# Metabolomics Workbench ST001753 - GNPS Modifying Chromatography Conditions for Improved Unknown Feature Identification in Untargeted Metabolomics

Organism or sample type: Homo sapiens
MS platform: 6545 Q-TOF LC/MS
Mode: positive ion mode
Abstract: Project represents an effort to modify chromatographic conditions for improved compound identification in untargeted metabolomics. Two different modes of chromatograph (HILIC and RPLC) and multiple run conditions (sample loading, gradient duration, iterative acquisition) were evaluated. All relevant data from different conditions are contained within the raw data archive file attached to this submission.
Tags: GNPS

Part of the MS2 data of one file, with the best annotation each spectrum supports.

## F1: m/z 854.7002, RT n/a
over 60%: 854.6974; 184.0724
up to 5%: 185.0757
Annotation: Lipid: PC O-42:3 (C50H96NO7P, [M+H]+).
Peak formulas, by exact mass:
184.0724 = C5H15NO4P+
854.6974 = precursor

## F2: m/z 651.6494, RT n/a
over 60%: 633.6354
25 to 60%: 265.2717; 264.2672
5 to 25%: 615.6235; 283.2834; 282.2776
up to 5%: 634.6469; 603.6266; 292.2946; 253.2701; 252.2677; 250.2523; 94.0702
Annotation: No annotation.

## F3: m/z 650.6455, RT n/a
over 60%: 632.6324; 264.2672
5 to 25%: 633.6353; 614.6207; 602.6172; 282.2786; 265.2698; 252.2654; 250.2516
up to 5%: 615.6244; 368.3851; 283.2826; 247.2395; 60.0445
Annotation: ceramide; Cer 18:1;O2/24:0; C42H83NO3; [M+H]+.
Peak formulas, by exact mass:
250.2516 = C17H32N+
264.2672 = C18H34N+
282.2786 = C18H36NO+
614.6207 = C42H80NO+
632.6324 = C42H82NO2+

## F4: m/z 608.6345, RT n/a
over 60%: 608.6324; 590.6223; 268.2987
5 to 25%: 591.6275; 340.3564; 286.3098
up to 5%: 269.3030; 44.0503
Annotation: Ion C40H82NO2+, likely [M+H]+ of C40H81NO2; structure open. Likely class: Fatty Acyls. Confidence 0.99.
Chance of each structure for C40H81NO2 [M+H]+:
N-[(2S,3R)-3-hydroxyoctadecan-2-yl]docosanamide, CCCCCCCCCCCCCCCCCCCCCC(=O)NC(C)C(O)CCCCCCCCCCCCCCC (30%)
CCCCCCCCCCCCCCCCCCCCCC(=O)NC(CO)CCCCCCCCCCCCCCCC (in silico) (5%)
other (65%)
Peak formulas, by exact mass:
268.2987 = C18H38N+
286.3098 = C18H40NO+
340.3564 = C22H46NO+
590.6223 = C40H80NO+
608.6324 = precursor

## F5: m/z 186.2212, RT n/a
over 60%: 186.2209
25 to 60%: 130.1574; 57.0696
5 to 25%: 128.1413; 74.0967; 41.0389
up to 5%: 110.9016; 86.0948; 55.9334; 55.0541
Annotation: Ion formula C12H28N+; adduct and structure open. Likely class: Organonitrogen compounds. Confidence 1.00.
Peak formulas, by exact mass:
41.0389 = C3H5+
57.0696 = C4H9+
74.0967 = C4H12N+
186.2209 = precursor

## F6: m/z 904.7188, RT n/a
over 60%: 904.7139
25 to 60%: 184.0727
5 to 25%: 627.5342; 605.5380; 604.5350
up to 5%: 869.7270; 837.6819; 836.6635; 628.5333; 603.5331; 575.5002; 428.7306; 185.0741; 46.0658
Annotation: Not annotated.

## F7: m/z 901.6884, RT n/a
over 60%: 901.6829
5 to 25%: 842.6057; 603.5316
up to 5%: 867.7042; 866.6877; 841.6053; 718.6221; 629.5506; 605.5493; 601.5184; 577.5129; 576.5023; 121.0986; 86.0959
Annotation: No annotation.

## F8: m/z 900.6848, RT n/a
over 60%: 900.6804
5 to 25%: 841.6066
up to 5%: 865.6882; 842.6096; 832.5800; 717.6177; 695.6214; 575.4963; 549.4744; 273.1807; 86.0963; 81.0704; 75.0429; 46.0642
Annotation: Unknown.

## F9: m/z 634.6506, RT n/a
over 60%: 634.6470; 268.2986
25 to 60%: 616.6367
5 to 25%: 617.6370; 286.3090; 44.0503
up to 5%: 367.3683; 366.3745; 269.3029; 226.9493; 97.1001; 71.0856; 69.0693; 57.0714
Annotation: Ion C42H84NO2+, likely [M+H]+ of C42H83NO2; structure open. Confidence 0.98.
Chance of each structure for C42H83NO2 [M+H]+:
N-[(2S,3R)-3-hydroxyoctadecan-2-yl]tetracos-15-enamide, CCCCCCCCC=CCCCCCCCCCCCCCC(=O)NC(C)C(O)CCCCCCCCCCCCCCC (30%)
CCCCCCCCC=CCCCCCCCCCCCCCC(=O)NCCCCCCCCCCCCCCCCCCO (in silico) (3%)
other (67%)
Peak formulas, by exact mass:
44.0503 = C2H6N+
97.1001 = C7H13+
268.2986 = C18H38N+
286.3090 = C18H40NO+
616.6367 = C42H82NO+
634.6470 = precursor

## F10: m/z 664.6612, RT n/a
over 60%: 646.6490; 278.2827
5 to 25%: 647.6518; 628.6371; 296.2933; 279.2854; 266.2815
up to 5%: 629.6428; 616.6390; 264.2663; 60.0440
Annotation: Ion C43H86NO3+, likely [M+H]+ of C43H85NO3; structure open. Likely class: Sphingolipids. Confidence 0.98.
Peak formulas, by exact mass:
278.2827 = C19H36N+
296.2933 = C19H38NO+
628.6371 = C43H82NO+
646.6490 = C43H84NO2+

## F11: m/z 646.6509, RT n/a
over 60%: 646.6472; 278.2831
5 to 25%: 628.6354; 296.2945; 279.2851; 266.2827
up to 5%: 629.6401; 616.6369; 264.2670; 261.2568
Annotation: Ion C43H84NO2+, likely [M+H-H2O]+ of C43H85NO3; structure open. Likely class: Sphingolipids. Confidence 0.98.
Peak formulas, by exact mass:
266.2827 = C18H36N+
278.2831 = C19H36N+
296.2945 = C19H38NO+
628.6354 = C43H82NO+
646.6472 = precursor

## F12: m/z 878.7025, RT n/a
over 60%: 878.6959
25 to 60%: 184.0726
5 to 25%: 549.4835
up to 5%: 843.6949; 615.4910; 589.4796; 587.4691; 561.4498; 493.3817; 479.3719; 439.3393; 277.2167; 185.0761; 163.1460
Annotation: Level 3: PC O-44:5 | C52H96NO7P | [M+H]+.
Peak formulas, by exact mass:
184.0726 = C5H15NO4P+
615.4910 = C39H68O3P+
878.6959 = precursor

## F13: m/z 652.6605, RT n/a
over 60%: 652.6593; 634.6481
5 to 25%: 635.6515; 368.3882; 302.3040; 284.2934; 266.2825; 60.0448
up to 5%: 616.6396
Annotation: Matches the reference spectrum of Cer 42:0;O2: C42H85NO3, ion [M+H]+. Compound class: ceramide.
Peak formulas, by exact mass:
266.2825 = C18H36N+
284.2934 = C18H38NO+
302.3040 = C18H40NO2+
368.3882 = C24H50NO+
616.6396 = C42H82NO+
634.6481 = C42H84NO2+
652.6593 = precursor

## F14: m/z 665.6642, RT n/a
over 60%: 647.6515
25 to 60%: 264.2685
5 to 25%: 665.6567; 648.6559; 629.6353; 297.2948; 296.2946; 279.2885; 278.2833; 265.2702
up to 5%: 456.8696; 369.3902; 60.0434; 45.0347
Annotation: Not annotated.

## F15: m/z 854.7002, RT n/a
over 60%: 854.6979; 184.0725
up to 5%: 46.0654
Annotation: Lipid: PC O-42:3 (C50H96NO7P, [M+H]+).
Peak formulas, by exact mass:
46.0654 = C2H8N+
184.0725 = C5H15NO4P+
854.6979 = precursor

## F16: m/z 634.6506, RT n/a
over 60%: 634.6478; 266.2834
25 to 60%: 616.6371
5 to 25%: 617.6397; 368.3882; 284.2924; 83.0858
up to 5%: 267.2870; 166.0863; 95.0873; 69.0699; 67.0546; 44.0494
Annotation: Ion formula C42H84NO2+; adduct and structure open. Confidence 1.00.
Peak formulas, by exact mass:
69.0699 = C5H9+
83.0858 = C6H11+
266.2834 = C18H36N+
368.3882 = C24H50NO+
616.6371 = C42H82NO+
634.6478 = precursor

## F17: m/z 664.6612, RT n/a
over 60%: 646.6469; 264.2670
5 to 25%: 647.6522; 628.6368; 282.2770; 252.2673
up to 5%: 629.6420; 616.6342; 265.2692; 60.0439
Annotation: Cer 18:1;O2/25:0, C43H85NO3, [M+H]+; ceramide by its class-specific fragments. Double-bond positions are not determined.
Peak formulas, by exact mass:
252.2673 = C17H34N+
264.2670 = C18H34N+
628.6368 = C43H82NO+
646.6469 = C43H84NO2+

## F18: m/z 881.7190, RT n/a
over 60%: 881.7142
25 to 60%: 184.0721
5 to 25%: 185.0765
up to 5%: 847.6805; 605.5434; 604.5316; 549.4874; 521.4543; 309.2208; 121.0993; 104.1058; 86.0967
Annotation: No confident match or formula.

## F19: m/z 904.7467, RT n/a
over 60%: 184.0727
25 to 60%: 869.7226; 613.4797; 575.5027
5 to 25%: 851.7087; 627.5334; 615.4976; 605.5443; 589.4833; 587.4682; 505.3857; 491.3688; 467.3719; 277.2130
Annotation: No annotation.

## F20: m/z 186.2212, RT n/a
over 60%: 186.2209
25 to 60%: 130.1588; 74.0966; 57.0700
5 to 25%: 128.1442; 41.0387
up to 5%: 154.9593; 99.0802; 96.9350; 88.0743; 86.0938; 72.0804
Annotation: Ion formula C12H28N+; adduct and structure open. Likely class: Organonitrogen compounds. Confidence 1.00.
Peak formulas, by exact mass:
41.0387 = C3H5+
57.0700 = C4H9+
72.0804 = C4H10N+
74.0966 = C4H12N+
130.1588 = C8H20N+
186.2209 = precursor

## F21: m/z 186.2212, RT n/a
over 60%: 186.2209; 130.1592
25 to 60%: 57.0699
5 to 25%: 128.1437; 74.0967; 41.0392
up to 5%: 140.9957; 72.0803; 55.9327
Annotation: Tributylamine, C12H27N, [M+H]+, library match (level 2). SMILES CCCCN(CCCC)CCCC.
Peak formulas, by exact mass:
57.0699 = C4H9+ (*CCCC)
72.0803 = C4H10N+
74.0967 = C4H12N+
128.1437 = C8H18N+ (*N(CCCC)CCCC)
130.1592 = C8H20N+ (*N(CCCC)CCCC)
186.2209 = precursor

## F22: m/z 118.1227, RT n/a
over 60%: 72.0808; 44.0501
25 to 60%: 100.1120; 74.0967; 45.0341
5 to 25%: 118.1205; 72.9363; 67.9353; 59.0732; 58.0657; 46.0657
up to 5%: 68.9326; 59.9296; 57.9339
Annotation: Putatively N,N-Diethylethanolamine (C6H15NO, [M+H]+): OCCN(CC)CC. Class: Organic nitrogen compounds > Organonitrogen compounds.
Peak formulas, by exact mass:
44.0501 = C2H6N+
45.0341 = C2H5O+
46.0657 = C2H8N+
58.0657 = C3H8N+
72.0808 = C4H10N+
74.0967 = C4H12N+
100.1120 = C6H14N+

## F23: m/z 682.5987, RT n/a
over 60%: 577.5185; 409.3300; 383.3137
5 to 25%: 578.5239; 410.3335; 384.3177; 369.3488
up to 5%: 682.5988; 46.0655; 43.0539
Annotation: Ion C41H80NO6+, likely [M+NH4]+ of C41H76O6; structure open. Likely class: Glycerolipids. Confidence 0.98.
Peak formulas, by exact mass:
383.3137 = C23H43O4+
409.3300 = C25H45O4+
577.5185 = C37H69O4+
682.5988 = precursor

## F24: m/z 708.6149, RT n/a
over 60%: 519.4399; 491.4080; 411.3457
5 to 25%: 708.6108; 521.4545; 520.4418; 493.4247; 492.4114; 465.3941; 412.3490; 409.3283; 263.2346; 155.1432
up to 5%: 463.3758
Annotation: Lipid: TG 40:2 (C43H78O6, [M+NH4]+).
Peak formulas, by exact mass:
155.1432 = C10H19O+
411.3457 = C25H47O4+
463.3758 = C29H51O4+
465.3941 = C29H53O4+
491.4080 = C31H55O4+
493.4247 = C31H57O4+
519.4399 = C33H59O4+
521.4545 = C33H61O4+
708.6108 = precursor

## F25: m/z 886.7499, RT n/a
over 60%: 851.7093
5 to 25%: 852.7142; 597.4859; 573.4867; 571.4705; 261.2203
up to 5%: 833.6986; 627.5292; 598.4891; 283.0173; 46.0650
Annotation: Ion C55H100NO7+, likely [M+NH4]+ of C55H96O7; structure open. Likely class: Glycerolipids. Confidence 0.95.
Peak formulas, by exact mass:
261.2203 = C18H29O+
571.4705 = C37H63O4+
573.4867 = C37H65O4+
597.4859 = C39H65O4+
851.7093 = C55H95O6+

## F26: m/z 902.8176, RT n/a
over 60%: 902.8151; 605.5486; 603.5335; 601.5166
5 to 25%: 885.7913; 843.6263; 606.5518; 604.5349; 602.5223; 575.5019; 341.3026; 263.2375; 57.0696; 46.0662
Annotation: Lipid: TG 54:3 (C57H104O6, [M+NH4]+).
Peak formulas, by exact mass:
57.0696 = C4H9+
575.5019 = C37H67O4+
601.5166 = C39H69O4+
603.5335 = C39H71O4+
605.5486 = C39H73O4+
885.7913 = C57H105O6+
902.8151 = precursor

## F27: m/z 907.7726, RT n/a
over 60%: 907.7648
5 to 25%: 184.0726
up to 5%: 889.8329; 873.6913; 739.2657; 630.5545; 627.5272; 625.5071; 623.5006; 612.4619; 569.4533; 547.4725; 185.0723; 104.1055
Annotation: No confident match or formula.

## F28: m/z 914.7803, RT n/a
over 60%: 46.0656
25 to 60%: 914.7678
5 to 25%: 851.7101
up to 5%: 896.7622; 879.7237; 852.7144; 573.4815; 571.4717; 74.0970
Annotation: Unassigned.

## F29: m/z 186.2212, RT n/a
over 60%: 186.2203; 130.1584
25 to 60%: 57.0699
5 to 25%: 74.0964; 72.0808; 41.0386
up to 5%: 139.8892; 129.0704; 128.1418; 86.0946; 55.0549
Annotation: Ion formula C12H28N+; adduct and structure open. Likely class: Organonitrogen compounds. Confidence 1.00.
Peak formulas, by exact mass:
41.0386 = C3H5+
55.0549 = C4H7+
57.0699 = C4H9+
72.0808 = C4H10N+
74.0964 = C4H12N+
130.1584 = C8H20N+
186.2203 = precursor

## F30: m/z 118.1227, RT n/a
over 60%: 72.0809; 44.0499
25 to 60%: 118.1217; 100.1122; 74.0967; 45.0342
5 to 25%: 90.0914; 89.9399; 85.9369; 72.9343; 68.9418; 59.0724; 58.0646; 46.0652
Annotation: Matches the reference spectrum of N,N-Diethylethanolamine. Formula C6H15NO, ion [M+H]+, structure CCN(CC)CCO. Belongs to Organic nitrogen compounds / Organonitrogen compounds.
Peak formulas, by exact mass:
44.0499 = C2H6N+
45.0342 = C2H5O+
46.0652 = C2H8N+
58.0646 = C3H8N+
72.0809 = C4H10N+
74.0967 = C4H12N+
100.1122 = C6H14N+
118.1217 = precursor
